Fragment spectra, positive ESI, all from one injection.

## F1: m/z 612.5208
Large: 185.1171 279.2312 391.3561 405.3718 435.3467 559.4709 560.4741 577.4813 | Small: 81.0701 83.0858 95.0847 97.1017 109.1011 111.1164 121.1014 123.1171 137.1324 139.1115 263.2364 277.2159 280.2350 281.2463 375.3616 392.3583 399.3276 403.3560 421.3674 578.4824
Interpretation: Likely formula C36H66O6 ([M+NH4]+, ion C36H70NO6+). Estimated probability 0.92.
Fragment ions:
  81.0701 = C6H9+
  83.0858 = C6H11+
  95.0847 = C7H11+
  97.1017 = C7H13+
  109.1011 = C8H13+
  111.1164 = C8H15+
  121.1014 = C9H13+
  123.1171 = C9H15+
  137.1324 = C10H17+
  139.1115 = C9H15O+
  185.1171 = C10H17O3+
  263.2364 = C18H31O+
  277.2159 = C18H29O2+
  279.2312 = C18H31O2+
  281.2463 = C18H33O2+
  375.3616 = C26H47O+
  391.3561 = C26H47O2+
  405.3718 = C27H49O2+
  421.3674 = C27H49O3+
  559.4709 = C36H63O4+
  577.4813 = C36H65O5+

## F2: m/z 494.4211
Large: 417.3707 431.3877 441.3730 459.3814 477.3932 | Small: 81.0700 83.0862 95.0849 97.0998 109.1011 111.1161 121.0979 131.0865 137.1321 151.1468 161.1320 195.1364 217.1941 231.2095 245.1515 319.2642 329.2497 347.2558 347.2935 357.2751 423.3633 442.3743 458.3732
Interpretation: Likely formula C30H52O4 ([M+NH4]+, ion C30H56NO4+). Estimated probability 0.98.
Fragment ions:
  81.0700 = C6H9+
  83.0862 = C6H11+
  95.0849 = C7H11+
  109.1011 = C8H13+
  111.1161 = C8H15+
  137.1321 = C10H17+
  161.1320 = C12H17+
  217.1941 = C16H25+
  231.2095 = C17H27+
  347.2935 = C23H39O2+
  417.3707 = C28H49O2+
  423.3633 = C30H47O+
  431.3877 = C29H51O2+
  441.3730 = C30H49O2+
  459.3814 = C30H51O3+
  477.3932 = C30H53O4+
Chance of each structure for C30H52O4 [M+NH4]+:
  6% 13-[(E)-pent-2-enyl]-12-propyldocosa-9,11-dienedioic acid, CCC=CCC(CCCCCCCCC(=O)O)C(=CC=CCCCCCCCC(=O)O)CCC
  5% cyclotriacontane-1,7,16,22-tetrone, O=C1CCCCCCCCC(=O)CCCCCC(=O)CCCCCCCCC(=O)CCCCC1
  89% something else

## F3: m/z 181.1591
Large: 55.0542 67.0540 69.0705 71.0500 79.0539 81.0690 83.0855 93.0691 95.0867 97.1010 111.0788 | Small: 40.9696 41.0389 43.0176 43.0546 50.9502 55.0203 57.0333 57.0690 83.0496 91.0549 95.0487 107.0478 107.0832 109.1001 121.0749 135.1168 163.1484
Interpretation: Composition C12H21O+; not identified further. Estimated probability 1.00.
Fragment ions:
  41.0389 = C3H5+
  43.0176 = C2H3O+
  43.0546 = C3H7+
  55.0542 = C4H7+
  57.0690 = C4H9+
  67.0540 = C5H7+
  69.0705 = C5H9+
  71.0500 = C4H7O+
  79.0539 = C6H7+
  81.0690 = C6H9+
  83.0496 = C5H7O+
  83.0855 = C6H11+
  91.0549 = C7H7+
  93.0691 = C7H9+
  95.0487 = C6H7O+
  97.1010 = C7H13+
  135.1168 = C10H15+
  163.1484 = C12H19+

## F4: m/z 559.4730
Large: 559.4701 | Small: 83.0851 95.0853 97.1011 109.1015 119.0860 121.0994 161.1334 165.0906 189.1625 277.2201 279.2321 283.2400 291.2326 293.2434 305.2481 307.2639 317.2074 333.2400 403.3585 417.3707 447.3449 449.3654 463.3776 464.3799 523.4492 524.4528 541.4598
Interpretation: Composition C36H63O4+; not identified further. Estimated probability 0.92.
Fragment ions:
  83.0851 = C6H11+
  95.0853 = C7H11+
  97.1011 = C7H13+
  109.1015 = C8H13+
  119.0860 = C9H11+
  165.0906 = C10H13O2+
  279.2321 = C18H31O2+
  291.2326 = C19H31O2+
  305.2481 = C20H33O2+
  307.2639 = C20H35O2+
  417.3707 = C28H49O2+
  447.3449 = C28H47O4+
  463.3776 = C29H51O4+
  523.4492 = C36H59O2+
  541.4598 = C36H61O3+
  559.4701 = C36H63O4+ precursor

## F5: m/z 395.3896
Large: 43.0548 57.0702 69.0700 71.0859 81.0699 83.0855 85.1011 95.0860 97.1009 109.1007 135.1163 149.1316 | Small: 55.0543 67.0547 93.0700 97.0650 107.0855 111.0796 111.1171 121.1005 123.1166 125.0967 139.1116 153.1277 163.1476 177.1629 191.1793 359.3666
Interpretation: Composition C26H51O2+; not identified further. Estimated probability 0.99.
Fragment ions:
  43.0548 = C3H7+
  55.0543 = C4H7+
  57.0702 = C4H9+
  67.0547 = C5H7+
  69.0700 = C5H9+
  71.0859 = C5H11+
  81.0699 = C6H9+
  83.0855 = C6H11+
  85.1011 = C6H13+
  93.0700 = C7H9+
  95.0860 = C7H11+
  97.0650 = C6H9O+
  97.1009 = C7H13+
  107.0855 = C8H11+
  109.1007 = C8H13+
  111.0796 = C7H11O+
  111.1171 = C8H15+
  121.1005 = C9H13+
  123.1166 = C9H15+
  125.0967 = C8H13O+
  135.1163 = C10H15+
  139.1116 = C9H15O+
  149.1316 = C11H17+
  153.1277 = C10H17O+
  163.1476 = C12H19+
  177.1629 = C13H21+
  191.1793 = C14H23+
  359.3666 = C26H47+

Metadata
Organism or sample type: Homo sapiens
Instrument: 6545 Q-TOF LC/MS
Dose: 15 uL injection
Title: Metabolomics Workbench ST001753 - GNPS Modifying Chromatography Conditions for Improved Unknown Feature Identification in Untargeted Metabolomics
